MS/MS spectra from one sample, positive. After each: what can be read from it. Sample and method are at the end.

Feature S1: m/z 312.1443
- ++++ (above 50% of base peak): 124.076 [C7H10NO+ (C8H12O5 lost)]
- +++ (20-50%): 166.086 [C9H12NO2+ (C6H10O4 lost)], 294.134 [C15H20NO5+ (H2O lost)]
- ++ (5-20%): 99.044 [C5H7O2+], 110.060 [C6H8NO+], 123.081 [C8H11O+ (C7H11NO5 lost)], 125.079, 138.092 [C8H12NO+ (C7H10O5 lost)], 206.118 [C12H16NO2+ (C3H6O4 lost)], 234.113 [C13H16NO3+ (C2H6O3 lost)], 248.128 [C14H18NO3+ (CH2O2 + H2O lost)], 259.135, 276.123 [C15H18NO4+ (2 H2O lost)], 312.144 [C15H22NO6+ (precursor)]
- + (below 5%): 95.086 [C7H11+], 109.065 [C7H9O+], 125.096 [C8H13O+ (C7H9NO5 lost)], 295.137
Assignment: Ion formula C15H22NO6+; adduct and structure open. Confidence 0.99. tR 177 s.

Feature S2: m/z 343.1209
- ++++ (above 50% of base peak): 127.076 [C7H11O2+], 137.060 [C8H9O2+], 163.075 [C10H11O2+ (C9H9ClN2 lost)], 291.125, 314.094 [C18H17ClNO2+ (CH3N lost)], 326.094 [C19H17ClNO2+ (NH3 lost)], 343.121 [C19H20ClN2O2+ (precursor)]
- +++ (20-50%): 89.060, 95.049 [C6H7O+], 99.044 [C5H7O2+], 111.080 [C7H11O+], 133.065 [C9H9O+], 149.060 [C9H9O2+ (C10H11ClN2 lost)], 300.079 [C17H15ClNO2+ (C2H5N lost)]
- ++ (5-20%): 95.086 [C7H11+], 109.065 [C7H9O+], 125.096 [C8H13O+], 181.050
Assignment: Ion C19H20ClN2O2+, likely [M+H]+ of C19H19ClN2O2; structure open. Confidence 0.93. tR 190 s.

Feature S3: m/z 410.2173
- ++++ (above 50% of base peak): 177.091 [C11H13O2+], 193.086 [C11H13O3+]
- ++ (5-20%): 120.081, 137.060 [C8H9O2+], 151.076 [C9H11O2+], 161.060 [C10H9O2+], 163.075 [C10H11O2+], 167.070 [C9H11O3+], 178.095, 194.090, 195.102 [C11H15O3+], 219.149, 221.117 [C13H17O3+ (C8H15NO4 lost)]
- + (below 5%): 72.081, 99.044, 125.096, 133.065 [C9H9O+], 192.079
Assignment: Ion C21H32NO7+, likely [M+NH4]+ of C21H28O7; structure open. Confidence 0.95. tR 185 s.

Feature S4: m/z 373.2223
- ++++ (above 50% of base peak): 109.101 [C8H13+], 135.117 [C10H15+], 175.148 [C13H19+ (C6H14O7 lost)], 193.159 [C13H21O+ (C6H12O6 lost)]
- +++ (20-50%): 119.086 [C9H11+], 211.170 [C13H23O2+ (C6H10O5 lost)]
- ++ (5-20%): 74.097, 86.096, 95.086 [C7H11+], 107.086 [C8H11+], 109.065 [C7H9O+], 121.101 [C9H13+], 123.081 [C8H11O+], 133.101 [C10H13+], 136.121, 137.096 [C9H13O+], 151.148 [C11H19+], 194.163
Assignment: C19H32O7, [M+H]+, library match (level 2). SMILES CC1=C(CCC(C)OC2OC(CO)C(O)C(O)C2O)C(C)(C)CC(=O)C1 Stereochemistry is not determined. tR 179 s.

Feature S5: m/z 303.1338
- ++++ (above 50% of base peak): 180.102 [C10H14NO2+ (C6H5NO2 lost)], 257.128 [C15H17N2O2+ (CH2O2 lost)], 285.123 [C16H17N2O3+ (H2O lost)]
- +++ (20-50%): 132.029 [C4H6NO4+ (C12H13N lost)], 243.113 [C14H15N2O2+ (C2H4O2 lost)], 286.126
- ++ (5-20%): 124.076 [C7H10NO+ (C9H9NO3 lost)], 142.086 [C7H12NO2+ (C9H7NO2 lost)], 183.102 [C10H15O3+ (C6H4N2O lost)], 188.092 [C8H14NO4+ (C8H5N lost)], 207.102 [C12H15O3+ (C4H4N2O lost)], 229.134 [C14H17N2O+ (C2H2O3 lost)], 249.112 [C14H17O4+ (C2H2N2 lost)], 258.112 [C15H16NO3+ (CH3NO lost)], 258.132, 267.123, 269.175, 303.134 [C16H19N2O4+ (precursor)]
Assignment: Ion formula C16H19N2O4+; adduct and structure open. Confidence 1.00. tR 195 s.

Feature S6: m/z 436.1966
- ++++ (above 50% of base peak): 167.070 [C9H11O3+]
- +++ (20-50%): 161.060 [C10H9O2+], 193.086 [C11H13O3+], 401.160 [C22H25O7+ (H2O + NH3 lost)]
- ++ (5-20%): 133.065 [C9H9O+], 168.074, 173.060 [C11H9O2+], 205.086 [C12H13O3+], 217.086 [C13H13O3+], 253.107 [C13H17O5+ (C9H13NO3 lost)], 402.163
- + (below 5%): 162.063, 190.063, 207.066 [C11H11O4+], 235.096 [C13H15O4+], 247.097, 383.149, 419.170 [C22H27O8+ (NH3 lost)]
Assignment: Ion C22H30NO8+, likely [M+NH4]+ of C22H26O8; structure open. Likely class: Furanoid lignans. Confidence 0.99. tR 214 s.
Chance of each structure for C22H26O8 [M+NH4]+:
3,4-bis[(4-hydroxy-3,5-dimethoxyphenyl)methyl]oxolan-2-one, COc1cc(CC2COC(=O)C2Cc2cc(OC)c(O)c(OC)c2)cc(OC)c1O (in silico), p=0.15
none of these, p=0.85

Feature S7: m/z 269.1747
- ++++ (above 50% of base peak): 183.102 [C10H15O3+ (C5H10O lost)]
- +++ (20-50%): 123.081 [C8H11O+ (C7H14O3 lost)], 127.112 [C8H15O+ (C7H10O3 lost)], 233.154 [C15H21O2+ (2 H2O lost)]
- ++ (5-20%): 93.070 [C7H9+ (C8H16O4 lost)], 107.086 [C8H11+ (C7H14O4 lost)], 109.065 [C7H9O+ (C8H16O3 lost)], 109.101 [C8H13+ (C7H12O4 lost)], 119.086 [C9H11+ (C6H14O4 lost)], 121.101 [C9H13+ (C6H12O4 lost)], 137.096 [C9H13O+ (C6H12O3 lost)], 145.101 [C11H13+ (C4H12O4 lost)], 147.081 [C10H11O+ (C5H14O3 lost)], 155.107 [C9H15O2+ (C6H10O2 lost)], 165.091 [C10H13O2+ (C5H12O2 lost)], 229.049, 251.164 [C15H23O3+ (H2O lost)], 269.174 [C15H25O4+ (precursor)]
Assignment: Ion formula C15H25O4+; adduct and structure open. Confidence 1.00. tR 200 s.

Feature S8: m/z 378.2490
- ++++ (above 50% of base peak): 59.050 [C3H7O+], 125.096 [C8H13O+]
- +++ (20-50%): 55.055 [C4H7+], 81.070 [C6H9+], 83.049 [C5H7O+], 85.065 [C5H9O+], 93.070 [C7H9+], 95.086 [C7H11+], 99.044 [C5H7O2+], 101.060 [C5H9O2+], 107.086 [C8H11+], 109.065 [C7H9O+], 109.101 [C8H13+], 119.086 [C9H11+], 121.101 [C9H13+], 127.112 [C8H15O+], 133.102 [C10H13+], 143.107 [C8H15O2+]
Assignment: Ion C18H36NO7+, likely [M+NH4]+ of C18H32O7; structure open. Confidence 0.94. tR 218 s.

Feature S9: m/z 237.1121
- ++++ (above 50% of base peak): 189.091 [C12H13O2+ (CH4O2 lost)], 219.102 [C13H15O3+ (H2O lost)]
- ++ (5-20%): 89.060 [C4H9O2+ (C9H8O2 lost)], 99.044 [C5H7O2+ (C8H10O2 lost)], 109.065 [C7H9O+ (C6H8O3 lost)], 129.070 [C10H9+ (C3H8O4 lost)], 131.086 [C10H11+ (C3H6O4 lost)], 141.070 [C11H9+ (C2H8O4 lost)], 157.065 [C11H9O+ (C2H8O3 lost)], 159.065 [C7H11O4+ (C6H6 lost)], 159.081 [C11H11O+ (C2H6O3 lost)], 163.075 [C10H11O2+ (C3H6O2 lost)], 174.068 [C11H10O2+•], 190.095, 191.107 [C12H15O2+ (CH2O2 lost)], 201.091 [C13H13O2+ (2 H2O lost)], 220.105, 237.111 [C13H17O4+ (precursor)]
Assignment: Ion C13H17O4+, likely [M+H]+ of C13H16O4; structure open. Confidence 0.96. tR 173 s.
Chance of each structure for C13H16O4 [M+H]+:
COc1cc(C2OCC3COCC32)ccc1O, p=0.34
COc1cc(C23COCC2COC3)ccc1O, p=0.14
none of these, p=0.52

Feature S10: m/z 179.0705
- ++++ (above 50% of base peak): 99.044 [C5H7O2+ (C5H4O lost)], 123.044 [C7H7O2+ (C3H4O lost)], 147.044 [C9H7O2+ (CH4O lost)], 161.060 [C10H9O2+ (H2O lost)], 179.071 [C10H11O3+ (precursor)]
- +++ (20-50%): 55.018 [C3H3O+ (C7H8O2 lost)], 105.070 [C8H9+ (C2H2O3 lost)], 111.969, 119.049 [C8H7O+ (C2H4O2 lost)], 133.065 [C9H9O+ (CH2O2 lost)]
- ++ (5-20%): 85.029 [C4H5O2+ (C6H6O lost)], 91.054 [C7H7+ (C3H4O3 lost)], 93.070 [C7H9+ (C3H2O3 lost)], 95.049 [C6H7O+ (C4H4O2 lost)], 121.101, 127.039 [C6H7O3+ (C4H4 lost)], 133.102, 148.048
Assignment: Ion formula C10H11O3+; adduct and structure open. Confidence 1.00. tR 181 s.

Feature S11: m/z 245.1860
- ++++ (above 50% of base peak): 72.081 [C4H10N+ (C8H15NO3 lost)], 86.096 [C5H12N+ (C7H13NO3 lost)], 146.118 [C7H16NO2+ (C5H9NO lost)], 169.086
- +++ (20-50%): 121.101 [C9H13+ (C3H12N2O3 lost)], 183.102, 229.107
- ++ (5-20%): 55.055 [C4H7+ (C8H18N2O3 lost)], 99.044 [C5H7O2+ (C7H18N2O lost)], 132.102 [C6H14NO2+ (C6H11NO lost)], 163.112 [C11H15O+ (CH10N2O2 lost)], 165.091, 191.107, 193.087, 193.123, 211.097, 211.133, 245.186 [C12H25N2O3+ (precursor)]
Assignment: Ion C12H25N2O3+, likely [M+H]+ of C12H24N2O3; structure open. Likely class: Carboxylic acids and derivatives. Confidence 0.93. tR 154 s.
Chance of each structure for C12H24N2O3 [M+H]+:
COC(=O)C(CC(C)C)NC(=O)C(N)C(C)C, p=0.17
none of these, p=0.83

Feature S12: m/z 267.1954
- ++++ (above 50% of base peak): 121.101 [C9H13+ (C7H14O3 lost)], 127.112 [C8H15O+ (C8H12O2 lost)], 139.112 [C9H15O+ (C7H12O2 lost)], 155.107 [C9H15O2+ (C7H12O lost)]
- +++ (20-50%): 81.070 [C6H9+ (C10H18O3 lost)], 93.070 [C7H9+ (C9H18O3 lost)], 95.086 [C7H11+ (C9H16O3 lost)], 97.065 [C6H9O+ (C10H18O2 lost)], 99.044 [C5H7O2+ (C11H20O lost)], 105.070 [C8H9+ (C8H18O3 lost)], 107.086 [C8H11+ (C8H16O3 lost)], 109.065 [C7H9O+ (C9H18O2 lost)], 109.101 [C8H13+ (C8H14O3 lost)], 111.081 [C7H11O+ (C9H16O2 lost)], 123.081 [C8H11O+ (C8H16O2 lost)], 163.112 [C11H15O+ (C5H12O2 lost)], 181.123 [C11H17O2+ (C5H10O lost)], 183.102 [C10H15O3+ (C6H12 lost)]
Assignment: Ion formula C16H27O3+; adduct and structure open. Confidence 0.99. tR 222 s.

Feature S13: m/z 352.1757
- ++++ (above 50% of base peak): 192.066 [C10H10NO3+ (C8H16O3 lost)]
- +++ (20-50%): 86.097 [C5H12N+], 107.049 [C7H7O+], 146.060 [C9H8NO+], 199.084 [C9H13NO4+•], 238.071 [C11H12NO5+ (C7H14O lost)]
- ++ (5-20%): 70.065 [C4H8N+], 120.081 [C8H10N+], 123.044 [C7H7O2+], 137.046, 138.055 [C7H8NO2+], 138.092 [C8H12NO+], 165.055 [C9H9O3+ (C9H17NO3 lost)], 166.050 [C8H8NO3+ (C10H18O3 lost)], 184.061 [C8H10NO4+ (C10H16O2 lost)], 193.070, 306.170 [C17H24NO4+ (CH2O2 lost)], 352.180 [C18H26NO6+ (precursor)]
Assignment: Ion C18H26NO6+, likely [M+H]+ of C18H25NO6; structure open. Confidence 0.90. tR 164 s.

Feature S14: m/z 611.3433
- ++++ (above 50% of base peak): 344.173 [C19H24N2O4+•], 468.250 [C26H34N3O5+ (C7H13NO2 lost)]
- +++ (20-50%): 180.102 [C10H14NO2+], 301.155 [C17H21N2O3+], 343.165 [C19H23N2O4+], 345.177, 469.253
- ++ (5-20%): 55.055 [C4H7+], 70.065 [C4H8N+], 86.097 [C5H12N+], 89.060, 126.092 [C7H12NO+], 146.060 [C9H8NO+], 166.086 [C9H12NO2+], 194.082 [C10H12NO3+], 245.128 [C14H17N2O2+], 289.154 [C16H21N2O3+], 593.334 [C33H45N4O6+ (H2O lost)]
Assignment: Ion C33H47N4O7+, likely [M+H]+ of C33H46N4O7; structure open. Confidence 0.94. tR 196 s.

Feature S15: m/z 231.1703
- ++++ (above 50% of base peak): 72.081 [C4H10N+ (C7H13NO3 lost)], 86.097 [C5H12N+ (C6H11NO3 lost)]
- ++ (5-20%): 55.055 [C4H7+ (C7H16N2O3 lost)], 99.044 [C5H7O2+ (C6H16N2O lost)], 101.060 [C5H9O2+ (C6H14N2O lost)], 112.076 [C6H10NO+ (C5H13NO2 lost)], 116.071 [C5H10NO2+ (C6H13NO lost)], 132.102 [C6H14NO2+ (C5H9NO lost)], 133.101 [C10H13+ (CH10N2O3 lost)], 151.112 [C10H15O+ (CH8N2O2 lost)], 153.091 [C9H13O2+ (C2H10N2O lost)], 179.107, 184.170, 195.102, 197.118, 214.144 [C11H20NO3+ (NH3 lost)], 214.180, 231.170 [C11H23N2O3+ (precursor)]
Assignment: Ion formula C11H23N2O3+; adduct and structure open. Confidence 1.00. tR 153 s.

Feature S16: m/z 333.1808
- ++++ (above 50% of base peak): 257.165 [C16H21N2O+ (C2H4O3 lost)]
- +++ (20-50%): 301.155 [C17H21N2O3+ (CH4O lost)], 333.181 [C18H25N2O4+ (precursor)]
- ++ (5-20%): 120.081 [C8H10N+], 162.091 [C10H12NO+ (C8H13NO3 lost)], 245.128 [C14H17N2O2+ (C4H8O2 lost)], 258.168, 260.152, 302.161
- + (below 5%): 134.097, 210.113, 227.118, 228.126, 240.138, 241.133, 242.141, 243.149 [C15H19N2O+ (C3H6O3 lost)], 286.131
Assignment: Ion C18H25N2O4+, likely [M+H]+ of C18H24N2O4; structure open. Confidence 0.98. tR 208 s.

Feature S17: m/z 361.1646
- ++++ (above 50% of base peak): 59.050 [C3H7O+], 167.070 [C9H11O3+ (C11H14O3 lost)], 181.086 [C10H13O3+ (C10H12O3 lost)], 189.091 [C12H13O2+ (C8H12O4 lost)]
- +++ (20-50%): 81.070 [C6H9+], 93.070 [C7H9+], 95.049 [C6H7O+], 99.044 [C5H7O2+], 101.060 [C5H9O2+], 107.086 [C8H11+], 109.065 [C7H9O+], 121.065 [C8H9O+], 125.096 [C8H13O+], 151.075 [C9H11O2+], 163.075 [C10H11O2+ (C10H14O4 lost)], 285.112 [C17H17O4+ (C3H8O2 lost)], 291.195, 309.206
Assignment: Ion formula C20H25O6+; adduct and structure open. Confidence 1.00. tR 194 s.

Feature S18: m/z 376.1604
- ++++ (above 50% of base peak): 137.096 [C9H13O+], 161.096 [C11H13O+], 165.091 [C10H13O2+], 207.102 [C12H15O3+ (C4H11NO6 lost)]
- +++ (20-50%): 189.091 [C12H13O2+ (C4H13NO7 lost)]
- ++ (5-20%): 72.081, 99.044 [C5H7O2+], 109.065 [C7H9O+], 109.101 [C8H13+], 120.081, 133.102 [C10H13+], 147.081 [C10H11O+], 162.099, 163.112 [C11H15O+], 166.094, 179.107 [C11H15O2+ (C5H11NO7 lost)], 208.105, 219.149
Assignment: Ion formula C16H26NO9+; adduct and structure open. Confidence 0.93. tR 179 s.

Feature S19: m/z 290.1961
- ++++ (above 50% of base peak): 125.060 [C7H9O2+ (C7H19NO3 lost)], 166.086, 237.149 [C14H21O3+ (2 H2O + NH3 lost)]
- +++ (20-50%): 173.133 [C13H17+ (CH11NO5 lost)], 191.143 [C13H19O+ (CH9NO4 lost)], 195.138 [C12H19O2+ (C2H9NO3 lost)], 209.154 [C13H21O2+ (CH7NO3 lost)], 255.159 [C14H23O4+ (H2O + NH3 lost)]
- ++ (5-20%): 81.070 [C6H9+], 93.070 [C7H9+ (C7H19NO5 lost)], 95.086 [C7H11+ (C7H17NO5 lost)], 107.086 [C8H11+ (C6H17NO5 lost)], 109.101 [C8H13+ (C6H15NO5 lost)], 133.101 [C10H13+ (C4H15NO5 lost)], 163.148 [C12H19+ (C2H9NO5 lost)], 219.138 [C14H19O2+ (H9NO3 lost)], 238.152, 274.216
Assignment: Ion C14H28NO5+, likely [M+NH4]+ of C14H24O5; structure open. Confidence 0.99. tR 210 s.

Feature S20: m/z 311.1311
- ++++ (above 50% of base peak): 259.136 [C19H17N+•]
- +++ (20-50%): 125.096, 294.104 [C19H17ClN+ (NH3 lost)], 311.131 [C19H20ClN2+ (precursor)]
- ++ (5-20%): 99.044, 107.086 [C8H11+], 120.081 [C8H10N+ (C11H10ClN lost)], 123.081, 127.112, 189.128, 258.128, 260.139, 282.104 [C18H17ClN+ (CH3N lost)], 295.108
- + (below 5%): 89.060, 93.070 [C7H9+], 155.107, 296.101
Assignment: Desloratadine, Clc1ccc2c(c1)CCc1cccnc1C2=C1CCNCC1 or a close isomer (C19H19ClN2, [M+H]+). Confidence 0.95. tR 168 s.
Chance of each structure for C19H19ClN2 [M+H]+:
Desloratadine, Clc1ccc2c(c1)CCc1cccnc1C2=C1CCNCC1, p=0.45
Clc1ccc2c(n1)C(=C1CCNCC1)c1ccccc1CC2, p=0.10
Clc1ccc2c(c1)CC(=C1CCNCC1)c1ncccc1C2, p=0.06
Clc1ccnc2c1CCc1ccccc1C2=C1CCNCC1, p=0.04
Clc1ccc2c(c1)CCc1ccncc1C2=C1CCNCC1, p=0.04
none of these, p=0.31

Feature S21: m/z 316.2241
- ++++ (above 50% of base peak): 86.097 [C5H12N+], 157.134 [C8H17N2O+ (C7H13NO3 lost)]
- +++ (20-50%): 185.129 [C9H17N2O2+ (C6H13NO2 lost)]
- ++ (5-20%): 87.100, 90.055 [C3H8NO2+], 99.044 [C5H7O2+], 132.102 [C6H14NO2+ (C9H16N2O2 lost)], 147.077 [C5H11N2O3+ (C10H19NO lost)], 158.137, 265.144
- + (below 5%): 69.070, 70.065, 95.049 [C6H7O+], 109.065, 120.081 [C8H10N+ (C7H20N2O4 lost)], 146.045, 183.102, 283.154
Assignment: Ion C15H30N3O4+, likely [M+H]+ of C15H29N3O4; structure open. Confidence 0.96. tR 153 s.
Chance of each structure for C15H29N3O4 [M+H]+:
Ala-Ile-Ile, CCC(C)C(NC(=O)C(NC(=O)C(C)N)C(C)CC)C(=O)O, p=0.08
Ala-Ile-Leu, CCC(C)C(NC(=O)C(C)N)C(=O)NC(CC(C)C)C(=O)O, p=0.06
Ala-Leu-Ile, CCC(C)C(NC(=O)C(CC(C)C)NC(=O)C(C)N)C(=O)O, p=0.05
Ala-Leu-Leu, CC(C)CC(NC(=O)C(CC(C)C)NC(=O)C(C)N)C(=O)O, p=0.03
none of these, p=0.78

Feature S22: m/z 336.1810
- ++++ (above 50% of base peak): 176.071 [C10H10NO2+ (C8H16O3 lost)]
- +++ (20-50%): 130.065 [C9H8N+], 222.076 [C11H12NO4+ (C7H14O lost)]
- ++ (5-20%): 95.086 [C7H11+], 124.076 [C7H10NO+], 138.092 [C8H12NO+ (C10H14O4 lost)], 146.097 [C10H12N+ (C8H14O5 lost)], 177.074, 192.102 [C11H14NO2+ (C7H12O3 lost)], 207.113, 210.113 [C11H16NO3+ (C7H10O2 lost)], 217.133, 259.171, 275.139, 290.175 [C17H24NO3+ (CH2O2 lost)], 317.150, 336.184 [C18H26NO5+ (precursor)]
- + (below 5%): 81.070 [C6H9+]
Assignment: Ion C18H26NO5+, likely [M+H]+ of C18H25NO5; structure open. Likely class: Carboxylic acids and derivatives. Confidence 0.94. tR 207 s.
Chance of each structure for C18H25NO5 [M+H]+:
CCCCCC(=O)CC(NC(Cc1ccccc1)C(=O)O)C(=O)O (in silico), p=0.17
none of these, p=0.83

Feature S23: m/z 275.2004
- ++++ (above 50% of base peak): 81.070 [C6H9+ (C12H18O2 lost)], 93.070 [C7H9+ (C11H18O2 lost)], 95.086 [C7H11+ (C11H16O2 lost)], 99.044 [C5H7O2+ (C13H20 lost)], 109.101 [C8H13+ (C10H14O2 lost)], 119.086 [C9H11+ (C9H16O2 lost)], 123.081 [C8H11O+ (C10H16O lost)], 135.081 [C9H11O+ (C9H16O lost)], 135.117 [C10H15+ (C8H12O2 lost)], 137.096 [C9H13O+ (C9H14O lost)], 149.096 [C10H13O+ (C8H14O lost)]
- +++ (20-50%): 71.049 [C4H7O+], 107.086 [C8H11+ (C10H16O2 lost)], 125.060 [C7H9O2+ (C11H18 lost)], 133.102 [C10H13+ (C8H14O2 lost)], 147.117 [C11H15+ (C7H12O2 lost)], 165.091 [C10H13O2+ (C8H14 lost)], 241.143
Assignment: Ion formula C18H27O2+; adduct and structure open. Confidence 1.00. tR 194 s.

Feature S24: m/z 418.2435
- ++++ (above 50% of base peak): 99.044 [C5H7O2+]
- +++ (20-50%): 71.049 [C4H7O+]
- ++ (5-20%): 55.055 [C4H7+], 81.070 [C6H9+], 83.049 [C5H7O+], 101.060 [C5H9O2+], 107.086 [C8H11+], 109.065 [C7H9O+], 119.086 [C9H11+], 123.081 [C8H11O+], 125.096 [C8H13O+], 165.091 [C10H13O2+], 167.070 [C9H11O3+], 294.110, 294.135, 383.206 [C20H31O7+ (H2O + NH3 lost)]
- + (below 5%): 95.086 [C7H11+], 127.112 [C8H15O+]
Assignment: Ion C20H36NO8+, likely [M+NH4]+ of C20H32O8; structure open. Confidence 0.93. tR 222 s.

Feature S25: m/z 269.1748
- ++++ (above 50% of base peak): 269.175 [C15H25O4+ (precursor)]
- +++ (20-50%): 179.107 [C11H15O2+ (C4H10O2 lost)], 197.118 [C11H17O3+ (C4H8O lost)]
- ++ (5-20%): 81.070 [C6H9+ (C9H16O4 lost)], 93.070 [C7H9+ (C8H16O4 lost)], 95.086 [C7H11+ (C8H14O4 lost)], 107.086 [C8H11+ (C7H14O4 lost)], 109.101 [C8H13+ (C7H12O4 lost)], 119.086 [C9H11+ (C6H14O4 lost)], 133.101 [C10H13+ (C5H12O4 lost)], 135.081 [C9H11O+ (C6H14O3 lost)], 147.117 [C11H15+ (C4H10O4 lost)], 173.133 [C13H17+ (C2H8O4 lost)], 175.112 [C12H15O+ (C3H10O3 lost)], 193.123 [C12H17O2+ (C3H8O2 lost)], 205.159 [C14H21O+ (CH2O2 + H2O lost)], 233.154 [C15H21O2+ (2 H2O lost)], 251.164 [C15H23O3+ (H2O lost)]
Assignment: Ion C15H25O4+, likely [M+H]+ of C15H24O4; structure open. Confidence 0.85. tR 155 s.

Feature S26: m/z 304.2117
- ++++ (above 50% of base peak): 125.060 [C7H9O2+ (C8H21NO3 lost)]
- +++ (20-50%): 180.102, 251.164 [C15H23O3+ (2 H2O + NH3 lost)]
- ++ (5-20%): 81.070 [C6H9+], 95.086 [C7H11+], 107.086 [C8H11+ (C7H19NO5 lost)], 109.101 [C8H13+ (C7H17NO5 lost)], 126.063, 127.112 [C8H15O+ (C7H15NO4 lost)], 177.164 [C13H21+ (C2H9NO5 lost)], 205.159 [C14H21O+ (CH9NO4 lost)], 223.169 [C14H23O2+ (CH7NO3 lost)], 233.154 [C15H21O2+ (H9NO3 lost)], 252.168, 269.175 [C15H25O4+ (H2O + NH3 lost)]
- + (below 5%): 97.065 [C6H9O+], 181.106, 187.148 [C14H19+ (CH11NO5 lost)]
Assignment: Ion C15H30NO5+, likely [M+NH4]+ of C15H26O5; structure open. Confidence 0.97. tR 224 s.
Chance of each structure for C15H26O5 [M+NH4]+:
7-oxopentadecanedioic acid, O=C(O)CCCCCCCC(=O)CCCCCC(=O)O, p=0.11
none of these, p=0.89

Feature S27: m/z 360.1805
- ++++ (above 50% of base peak): 360.181 [C20H26NO5+ (precursor)]
- ++ (5-20%): 59.050 [C3H7O+], 60.045 [C2H6NO+], 81.070 [C6H9+], 85.029 [C4H5O2+], 93.070 [C7H9+], 95.086 [C7H11+], 99.044 [C5H7O2+], 107.086 [C8H11+], 109.101 [C8H13+], 121.101 [C9H13+], 125.096 [C8H13O+], 155.107 [C9H15O2+], 163.075 [C10H11O2+ (C10H15NO3 lost)], 228.102 [C14H14NO2+ (C6H12O3 lost)], 270.185 [C18H24NO+ (C2H2O4 lost)], 286.180 [C18H24NO2+ (C2H2O3 lost)], 298.180 [C19H24NO2+ (CH2O3 lost)]
Assignment: Tentative composition C20H26NO5+. Confidence 0.64. tR 226 s.

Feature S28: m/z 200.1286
- ++++ (above 50% of base peak): 126.092 [C7H12NO+ (C3H6O2 lost)]
- +++ (20-50%): 83.086 [C6H11+ (C4H7NO3 lost)], 200.129 [C10H18NO3+ (precursor)]
- ++ (5-20%): 55.055 [C4H7+ (C6H11NO3 lost)], 86.097 [C5H12N+ (C5H6O3 lost)], 95.086 [C7H11+ (C3H7NO3 lost)], 127.095, 128.951, 131.975, 159.969
- + (below 5%): 81.070 [C6H9+ (C4H9NO3 lost)], 93.070, 107.086, 115.980, 121.101, 123.081, 135.946, 158.961
Assignment: Ion formula C10H18NO3+; adduct and structure open. Confidence 0.97. tR 185 s.

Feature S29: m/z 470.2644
- ++++ (above 50% of base peak): 345.181 [C19H25N2O4+ (C7H11NO lost)], 470.265 [C26H36N3O5+ (precursor)]
- +++ (20-50%): 86.096 [C5H12N+], 166.086 [C9H12NO2+], 346.184
- ++ (5-20%): 55.055 [C4H7+], 83.086 [C6H11+], 126.092 [C7H12NO+], 178.086 [C10H12NO2+], 180.102 [C10H14NO2+], 199.181 [C11H23N2O+], 227.176 [C12H23N2O2+], 245.186 [C12H25N2O3+], 285.160 [C17H21N2O2+ (C9H15NO3 lost)], 345.145 [C18H21N2O5+ (C8H15N lost)]
- + (below 5%): 124.076 [C7H10NO+], 152.071, 344.173
Assignment: Ion formula C26H36N3O5+; adduct and structure open. Possibly formed in the source. Confidence 0.94. tR 195 s.

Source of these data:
Organism: Homo sapiens
Acquired on: Q Exactive
Study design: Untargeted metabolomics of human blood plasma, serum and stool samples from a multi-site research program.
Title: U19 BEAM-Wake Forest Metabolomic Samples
